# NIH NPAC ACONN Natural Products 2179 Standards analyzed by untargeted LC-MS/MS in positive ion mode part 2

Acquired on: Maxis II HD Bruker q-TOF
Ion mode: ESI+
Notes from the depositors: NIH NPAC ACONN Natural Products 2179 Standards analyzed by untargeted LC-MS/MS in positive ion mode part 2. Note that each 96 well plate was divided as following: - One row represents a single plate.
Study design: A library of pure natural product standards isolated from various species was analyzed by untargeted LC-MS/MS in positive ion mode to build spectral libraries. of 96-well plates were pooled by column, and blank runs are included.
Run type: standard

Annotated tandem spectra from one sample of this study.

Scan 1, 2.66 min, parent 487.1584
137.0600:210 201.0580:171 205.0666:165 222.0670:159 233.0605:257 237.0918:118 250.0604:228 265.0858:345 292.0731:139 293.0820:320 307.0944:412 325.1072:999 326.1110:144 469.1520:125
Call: Composition C25H27O10+; not identified further. (p = 0.95)

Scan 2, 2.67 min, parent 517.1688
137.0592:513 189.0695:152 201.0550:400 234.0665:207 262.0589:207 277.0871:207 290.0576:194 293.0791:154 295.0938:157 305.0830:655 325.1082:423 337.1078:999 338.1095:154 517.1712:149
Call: Composition C26H29O11+; not identified further. Likely class: 2-arylbenzofuran flavonoids. (p = 0.96).
Possible structures for C26H30O12 [M+H-H2O]+ (probability): Aegineoside, COc1cc(C2Oc3c(OC)cc(C=CC(=O)O)cc3C2CO)ccc1OC1OC(CO)C(O)C(O)C1O 0.09; COc1cc(C2Oc3c(OC)cc(C=CC(=O)OCC4OC(O)C(O)C(O)C4O)cc3C2CO)ccc1O (in silico) 0.06; COc1cc(C2Oc3c(OC)cc(C=CC(=O)OC4OC(CO)C(O)C(O)C4O)cc3C2CO)ccc1O (in silico) 0.05; other 0.80

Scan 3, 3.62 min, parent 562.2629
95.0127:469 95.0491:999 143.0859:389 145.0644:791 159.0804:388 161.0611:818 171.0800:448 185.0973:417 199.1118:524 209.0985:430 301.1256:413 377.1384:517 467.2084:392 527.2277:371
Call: Composition C29H40NO10+; not identified further. Likely class: Steroids and steroid derivatives. (p = 0.99)

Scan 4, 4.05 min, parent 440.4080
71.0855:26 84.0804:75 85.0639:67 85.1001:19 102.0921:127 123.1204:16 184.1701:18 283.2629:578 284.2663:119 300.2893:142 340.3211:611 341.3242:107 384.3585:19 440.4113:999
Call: C27H54NO3+; most likely C27H53NO3 as [M+H]+. No structure assigned. (p = 0.94).
Possible structures for C27H53NO3 [M+H]+ (probability): CCCCCCCCCCCCCCCC(=O)OCCN1C(C)(C)CC(O)CC1(C)C (in silico) 0.20; other 0.80

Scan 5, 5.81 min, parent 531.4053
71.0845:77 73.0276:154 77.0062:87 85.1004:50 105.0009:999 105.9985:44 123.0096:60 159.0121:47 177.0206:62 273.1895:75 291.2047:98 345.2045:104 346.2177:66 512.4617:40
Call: C30H59O5S+; most likely C30H58O5S as [M+H]+. No structure assigned. Likely class: Carboxylic acids and derivatives. (p = 0.96).
Possible structures for C30H58O5S [M+H]+ (probability): Didodecyl 3,3'-sulphinylbispropionate, CCCCCCCCCCCCOC(=O)CC[S+]([O-])CCC(=O)OCCCCCCCCCCCC 0.44; CCCCCCCCCCCCOC(=O)CCSCCC(=O)OCCCCCCC(O)CCCCC 0.04; CCCCCCCCCCCCOC(=O)CCSCC(O)C(=O)OCCCCCCCCCCCC 0.03; CCCCCCCCCCCCOC(=O)CCSCCC(=O)OCCCCCCCCCCCCO (in silico) 0.03; other 0.46

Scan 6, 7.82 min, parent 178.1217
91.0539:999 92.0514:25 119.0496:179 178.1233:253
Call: Composition C11H16NO+; not identified further. (p = 0.99).
Possible structures for C11H16NO [M]+ (probability): (2-formylphenyl)methyl-trimethylazanium, C[N+](C)(C)Cc1ccccc1C=O 0.21; (4-formylphenyl)methyl-trimethylazanium, C[N+](C)(C)Cc1ccc(C=O)cc1 0.21; trimethyl-(2-oxo-1-phenylethyl)azanium, C[N+](C)(C)C(C=O)c1ccccc1 0.05; trimethyl(phenacyl)azanium, C[N+](C)(C)CC(=O)c1ccccc1 0.05; other 0.48
